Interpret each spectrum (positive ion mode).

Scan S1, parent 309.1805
- up to 8%: 55.0546 [C4H7+]
- 8 to 33%: 166.0866 [C9H12NO2+ loss of C7H13NO2]; 83.0857 [C6H11+]; 59.0494 [C3H7O+]; 117.0549 [C5H9O3+ loss of C11H16N2O]; 309.1829 [C16H25N2O4+ precursor]
- over 33%: 126.0916 [C7H12NO+ loss of C9H13NO3]; 178.0866 [C10H12NO2+ loss of C6H13NO2]; 291.1714 [C16H23N2O3+ loss of H2O]
Call: Composition C16H25N2O4+; not identified further. tR 14.4 min.

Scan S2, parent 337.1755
- up to 8%: 259.1447 [C15H19N2O2+ loss of C2H6O3]; 291.1362; 319.1531; 154.0863 [C8H12NO2+ loss of C9H13NO3]; 95.0857 [C7H11+]; 301.1432; 182.0815 [C9H12NO3+ loss of C8H13NO2]; 319.1684; 152.0710 [C8H10NO2+ loss of C9H15NO3]
- 8 to 33%: 194.0815 [C10H12NO3+ loss of C7H13NO2]; 273.1610 [C16H21N2O2+ loss of CH2O2 + H2O]; 231.1496 [C14H19N2O+ loss of C3H6O4]; 138.0917 [C8H12NO+ loss of C9H13NO4]; 136.0761 [C8H10NO+]; 291.1729; 287.0306; 126.0916 [C7H12NO+]; 319.1114; 192.0811 [C14H10N+ loss of C3H15NO5]; 168.1023 [C9H14NO2+ loss of C8H11NO3]
- over 33%: 166.0866 [C9H12NO2+ loss of C8H13NO3]; 148.0760 [C9H10NO+ loss of C8H15NO4]
Call: C17H25N2O5+; most likely C17H24N2O5 as [M+H]+. No structure assigned. tR 14.4 min.

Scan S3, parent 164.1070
- up to 8%: 136.0760 [C8H10NO+ loss of C2H4]; 149.0586; 93.0701 [C7H9+ loss of C3H5NO]; 105.0700 [C8H9+ loss of C2H5NO]; 122.0968 [C8H12N+ loss of C2H2O]; 146.0603; 146.1048; 136.1125 [C9H14N+ loss of CO]; 121.0525; 146.0969 [C10H12N+ loss of H2O]; 122.1046
- 8 to 33%: 119.0494 [C8H7O+ loss of C2H7N]; 72.0445 [C3H6NO+ loss of C7H8]
- over 33%: 164.1072 [C10H14NO+ precursor]
Call: C10H14NO+; most likely C10H13NO as [M+H]+. No structure assigned. tR 14.5 min.

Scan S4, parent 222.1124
- up to 8%: 204.1018 [C12H14NO2+ loss of H2O]; 176.1074 [C11H14NO+ loss of CH2O2]
- over 33%: 222.1127 [C12H16NO3+ precursor]; 149.0236 [C8H5O3+ loss of C4H11N]
Call: Composition C12H16NO3+; not identified further. tR 14.5 min.

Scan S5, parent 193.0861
- up to 8%: 175.1119; 151.1120; 165.1276; 135.0807; 105.0702; 119.0857; 151.0756
- 8 to 33%: 193.0864 [C11H13O3+ precursor]; 147.0807 [C10H11O+ loss of CH2O2]; 133.1013; 147.1171
- over 33%: 175.0756 [C11H11O2+ loss of H2O]
Call: C11H13O3+; most likely C11H12O3 as [M+H]+. No structure assigned. tR 14.6 min.

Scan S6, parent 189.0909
- up to 8%: 171.1171; 147.1171; 145.1013 [C11H13+ loss of CO2]; 133.1013 [C10H13+ loss of C2O2]; 119.0857 [C9H11+ loss of C3H2O2]; 105.0701 [C8H9+ loss of C4H4O2]; 161.1328; 161.0600 [C10H9O2+ loss of C2H4]; 131.0857 [C10H11+ loss of C2H2O2]; 133.0651 [C9H9O+ loss of C3H4O]; 117.0702 [C9H9+ loss of C3H4O2]; 129.0700 [C10H9+ loss of C2H4O2]; 95.0857; 156.0936; 147.0443 [C9H7O2+ loss of C3H6]; 81.0699 [C6H9+ loss of C6H4O2]; 119.0493 [C8H7O+ loss of C4H6O]
- 8 to 33%: 171.0806 [C12H11O+ loss of H2O]; 161.0963 [C11H13O+ loss of CO]; 143.0857 [C11H11+ loss of CH2O2]; 147.0806 [C10H11O+ loss of C2H2O]
- over 33%: 189.0914 [C12H13O2+ precursor]
Call: Composition C12H13O2+; not identified further. tR 14.6 min.

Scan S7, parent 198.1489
- up to 8%: 55.0545 [C4H7+ loss of C7H13NO2]; 180.1385 [C11H18NO+ loss of H2O]; 179.9939; 136.0218
- 8 to 33%: 83.0857 [C6H11+ loss of C5H9NO2]; 198.1491 [C11H20NO2+ precursor]
- over 33%: 126.0915 [C7H12NO+ loss of C4H8O]
Call: Composition C11H20NO2+; not identified further. tR 14.6 min.

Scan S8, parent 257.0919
- up to 8%: 229.0046; 211.1123; 211.1484; 239.1071; 197.1327; 239.1431; 229.0974
- 8 to 33%: 110.0603 [C6H8NO+ loss of C8H5NO2]; 149.0235 [C8H5O3+ loss of C6H8N2]; 229.1338
- over 33%: 239.0818 [C14H11N2O2+ loss of H2O]; 257.0926 [C14H13N2O3+ precursor]
Call: C14H13N2O3+; most likely C14H12N2O3 as [M+H]+. No structure assigned. tR 14.6 min.

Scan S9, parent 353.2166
- up to 8%: 117.0547 [C5H9O3+]; 141.0916; 335.1659; 307.1707
- 8 to 33%: 59.0494 [C3H7O+]
- over 33%: 103.0391 [C4H7O3+]
Call: Composition C16H33O8+; not identified further. tR 14.6 min.

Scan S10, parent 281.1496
- up to 8%: 263.0803; 55.0546 [C4H7+]; 156.0657 [C7H10NO3+ loss of C7H11NO]; 195.1496; 249.1465; 164.1075
- 8 to 33%: 126.0916 [C7H12NO+ loss of C7H9NO3]; 70.0653 [C4H8N+]; 83.0857 [C6H11+ loss of C8H10N2O4]; 281.1530 [C14H21N2O4+ precursor]
- over 33%: 112.0759 [C6H10NO+ loss of C8H11NO3]; 237.1600 [C13H21N2O2+ loss of CO2]
Call: Best ion formula, uncertain: C14H21N2O4+. tR 14.7 min.

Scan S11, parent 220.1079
- up to 8%: 174.0921; 139.0029; 202.0865
- over 33%: 134.0715 [C7H8N3+ loss of C4H6O2]; 220.1085 [C11H14N3O2+ precursor]
Call: C11H14N3O2+; most likely C11H13N3O2 as [M+H]+. No structure assigned. tR 14.7 min.

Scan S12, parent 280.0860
- up to 8%: 262.1416
- 8 to 33%: 99.0442 [C5H7O2+ loss of C6H7N5S]
- over 33%: 280.0860 [C11H14N5O2S+ precursor]; 262.0759 [C11H12N5OS+ loss of H2O]; 182.0498 [C6H8N5S+ loss of C5H6O2]; 234.0811 [C10H12N5S+ loss of CH2O2]
Call: C11H14N5O2S+; most likely C11H13N5O2S as [M+H]+. No structure assigned. Likely class: Imidazopyrimidines. tR 14.7 min.
Ranked candidates for C11H13N5O2S [M+H]+: CSc1nc(NCC=C(C)C(=O)O)c2[nH]cnc2n1 (in silico): 0.22; something else: 0.78

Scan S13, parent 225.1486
- 8 to 33%: 149.0965 [C10H13O+ loss of C3H8O2]
- over 33%: 225.1486 [C13H21O3+ precursor]; 207.1383 [C13H19O2+ loss of H2O]; 183.1171; 163.1120 [C11H15O+ loss of C2H6O2]; 179.1070 [C11H15O2+ loss of C2H6O]; 197.0967; 169.1015; 197.1330; 210.1043; 165.0913 [C10H13O2+ loss of C3H8O]; 207.1174; 121.1015 [C9H13+ loss of C4H8O3]; 161.1326 [C12H17+ loss of CH2O2 + H2O]; 107.0857 [C8H11+ loss of C5H10O3]; 165.1278 [C11H17O+ loss of C2H4O2]; 179.1431 [C12H19O+ loss of CH2O2]; 123.0806 [C8H11O+ loss of C5H10O2]; 207.1032; 189.1277 [C13H17O+ loss of 2 H2O]; 137.0965 [C9H13O+ loss of C4H8O2]; 161.0968 [C11H13O+ loss of C2H8O2]
Call: Composition C13H21O3+; not identified further. tR 14.7 min.
Ranked candidates for C13H20O3 [M+H]+: Cadopherone D, CCC(C)C1=C2C(=O)OCC2C(C)C(C)O1: 0.06; CC12CCC3(O1)C(C)(C)CCC(=O)C3(C)O2: 0.04; something else: 0.90

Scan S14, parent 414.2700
- up to 8%: 87.0443 [C4H7O2+]; 117.0911 [C6H13O2+]; 153.0663; 252.0978; 205.1071 [C9H17O5+]; 163.0503; 350.1693; 112.1122
- 8 to 33%: 117.0547 [C5H9O3+]; 147.0653 [C6H11O4+]; 188.1267; 89.0599 [C4H9O2+]; 187.1234; 414.2645; 133.0862 [C6H13O3+]; 203.0901; 202.0867 [C12H12NO2+]; 131.0704 [C6H11O3+]; 103.0755 [C5H11O2+]; 119.0706 [C5H11O3+]
- over 33%: 103.0391 [C4H7O3+]; 59.0494 [C3H7O+]
Call: C18H40NO9+; most likely C18H36O9 as [M+NH4]+. No structure assigned. Likely class: Carboxylic acids and derivatives. tR 14.7 min.
Ranked candidates for C18H36O9 [M+NH4]+: CC(C)(C)OC(=O)COCCOCCOCCOCCOCCOCCO: 0.53; CCCCOC(=O)COCCOCCOCCOCCOCCOCCO: 0.06; something else: 0.41

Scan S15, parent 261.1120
- up to 8%: 243.1379; 215.1433; 201.1278; 215.1070; 201.0912; 187.1120
- 8 to 33%: 243.1018 [C15H15O3+ loss of H2O]; 261.1114 [C15H17O4+ precursor]
- over 33%: 189.0549 [C11H9O3+ loss of C4H8O]; 202.0263
Call: Composition C15H17O4+; not identified further. Likely class: Coumarins and derivatives. tR 14.8 min.

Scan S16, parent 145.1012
- up to 8%: 91.0544 [C7H7+ loss of C4H6]; 115.0543 [C9H7+ loss of C2H6]; 143.0856; 129.0701 [C10H9+ loss of CH4]; 103.0543; 67.0544
- 8 to 33%: 117.0700 [C9H9+ loss of C2H4]; 105.0700 [C8H9+ loss of C3H4]; 130.0779 [C10H10+•]
- over 33%: 145.1013 [C11H13+ precursor]
Call: Composition C11H13+; not identified further. tR 14.8 min.

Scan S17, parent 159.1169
- up to 8%: 119.0856 [C9H11+ loss of C3H4]; 91.0544 [C7H7+ loss of C5H8]; 144.0936; 105.0701 [C8H9+ loss of C4H6]; 72.0445
- 8 to 33%: 117.0700 [C9H9+ loss of C3H6]
- over 33%: 159.1170 [C12H15+ precursor]; 131.0857 [C10H11+ loss of C2H4]
Call: Composition C12H15+; not identified further. tR 14.9 min.

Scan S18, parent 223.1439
- up to 8%: 83.0856 [C6H11+ loss of C6H8N2O2]; 178.1228 [C11H16NO+ loss of CH3NO]; 96.0444 [C5H6NO+ loss of C7H13NO]; 55.0545 [C4H7+ loss of C8H12N2O2]; 205.1337 [C12H17N2O+ loss of H2O]; 206.1178 [C12H16NO2+ loss of NH3]; 136.0758 [C8H10NO+ loss of C4H9NO]; 205.1224; 163.1118; 70.0652; 162.0914; 177.1275
- 8 to 33%: 126.0914 [C7H12NO+ loss of C5H7NO]; 98.0602 [C5H8NO+ loss of C7H11NO]; 150.0915 [C9H12NO+ loss of C3H7NO]
- over 33%: 223.1441 [C12H19N2O2+ precursor]
Call: Composition C12H19N2O2+; not identified further. tR 14.9 min.

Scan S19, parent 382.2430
- up to 8%: 131.0705 [C6H11O3+]; 97.0649 [C6H9O+]
- 8 to 33%: 115.0755 [C6H11O2+]
- over 33%: 117.0548 [C5H9O3+]; 59.0494 [C3H7O+]
Call: C17H36NO8+; most likely C17H32O8 as [M+NH4]+. No structure assigned. tR 14.9 min.

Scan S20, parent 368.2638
- up to 8%: 368.2595; 97.0651 [C6H9O+]; 57.0339; 69.0701; 350.1040; 350.1390
- 8 to 33%: 115.0755 [C6H11O2+]; 161.1174 [C8H17O3+]; 101.0600 [C5H9O2+]
- over 33%: 103.0756 [C5H11O2+]; 59.0494 [C3H7O+]
Call: C17H38NO7+; most likely C17H34O7 as [M+NH4]+. No structure assigned. tR 14.9 min.

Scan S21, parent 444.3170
- up to 8%: 87.0443 [C4H7O2+]; 131.0706 [C6H11O3+]; 378.1453; 103.0755; 117.0911
- 8 to 33%: 133.0862 [C6H13O3+]; 177.1125 [C8H17O4+]; 59.0494 [C3H7O+]
- over 33%: 89.0599 [C4H9O2+]
Call: C20H46NO9+; most likely C20H42O9 as [M+NH4]+. No structure assigned. Likely class: Organooxygen compounds. tR 15.0 min.
Ranked candidates for C20H42O9 [M+NH4]+: CC(O)COC(C)COC(C)COC(C)COCCOCCOCCOCCO (in silico): 0.12; CC(CO)OCC(C)OCC(C)OCC(C)OCCOCCOCCOCCO (in silico): 0.09; something else: 0.79

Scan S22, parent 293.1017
- up to 8%: 233.0810 [C13H13O4+ loss of C2H4O2]; 203.1068; 293.1010 [C15H17O6+ precursor]
- 8 to 33%: 275.0915 [C15H15O5+ loss of H2O]; 247.0965 [C14H15O4+ loss of CH2O2]
- over 33%: 219.0653 [C12H11O4+ loss of C3H6O2]; 175.0755 [C11H11O2+ loss of C4H6O4]
Call: Composition C15H17O6+; not identified further. tR 15.1 min.

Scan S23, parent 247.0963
- up to 8%: 215.0469; 135.0805 [C9H11O+ loss of C5H4O3]; 173.1327; 159.1169 [C12H15+ loss of C2O4]; 145.1015 [C11H13+ loss of C3H2O4]; 205.1225; 203.1069 [C13H15O2+ loss of CO2]; 219.1381; 133.1014 [C10H13+ loss of C4H2O4]; 201.1640
- 8 to 33%: 175.0392 [C10H7O3+ loss of C4H8O]; 229.1590; 229.0863 [C14H13O3+ loss of H2O]; 189.1276; 201.1275; 187.1121; 229.1228; 173.0964 [C12H13O+ loss of C2H2O3]; 187.1483; 205.1589; 59.0494 [C3H7O+ loss of C11H8O3]
- over 33%: 247.0965 [C14H15O4+ precursor]
Call: Composition C14H15O4+; not identified further. tR 15.1 min.

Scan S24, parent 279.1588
- 8 to 33%: 219.1381 [C14H19O2+ loss of C2H4O2]; 192.0814; 149.0235 [C8H5O3+ loss of C8H18O]; 173.1327 [C13H17+ loss of C3H6O4]; 247.1329 [C15H19O3+ loss of CH4O]; 201.1277 [C14H17O+ loss of C2H6O3]; 145.1013 [C11H13+ loss of C5H10O4]; 261.0927; 177.0913 [C11H13O2+ loss of C5H10O2]; 149.0964 [C10H13O+ loss of C6H10O3]; 233.1174 [C14H17O3+ loss of C2H6O]; 81.0700 [C6H9+ loss of C10H14O4]; 137.0964 [C9H13O+ loss of C7H10O3]; 191.1069 [C12H15O2+ loss of C4H8O2]; 171.1171 [C13H15+ loss of C3H8O4]; 95.0857 [C7H11+ loss of C9H12O4]; 219.1017 [C13H15O3+ loss of C3H8O]
- over 33%: 279.1581 [C16H23O4+ precursor]; 261.1487 [C16H21O3+ loss of H2O]; 233.1539 [C15H21O2+ loss of CH2O2]; 215.1432 [C15H19O+ loss of CH2O2 + H2O]; 243.1382 [C16H19O2+ loss of 2 H2O]
Call: C16H23O4+; most likely C16H22O4 as [M+H]+. No structure assigned. tR 15.1 min.

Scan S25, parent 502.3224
- up to 8%: 121.0862 [C5H13O3+]; 207.1232 [C9H19O5+]; 141.0912; 235.1180
- 8 to 33%: 89.0599 [C4H9O2+]; 147.0654 [C6H11O4+]; 133.0862 [C6H13O3+]; 59.0494 [C3H7O+]; 87.0443 [C4H7O2+]; 131.0706 [C6H11O3+]
- over 33%: 103.0392 [C4H7O3+]
Call: C22H48NO11+; most likely C22H44O11 as [M+NH4]+. No structure assigned. tR 15.1 min.
Ranked candidates for C22H44O11 [M+NH4]+: CC(C)(C)OC(=O)COCCOCCOCCOCCOCCOCCOCCOCCO: 0.34; COCCOCCOCCOCCOCCOCCOCCOCCOCC(=O)OC(C)C (in silico): 0.06; something else: 0.60

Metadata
Acquired on: Q Exactive HF
Preparation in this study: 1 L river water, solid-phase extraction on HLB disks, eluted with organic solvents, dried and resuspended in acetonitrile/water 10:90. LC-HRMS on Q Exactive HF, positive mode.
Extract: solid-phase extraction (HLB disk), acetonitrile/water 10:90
Method: LC-HRMS Q Exactive HF, positive mode
Setting: river, Luxembourg monitoring
Material: river surface water
Study: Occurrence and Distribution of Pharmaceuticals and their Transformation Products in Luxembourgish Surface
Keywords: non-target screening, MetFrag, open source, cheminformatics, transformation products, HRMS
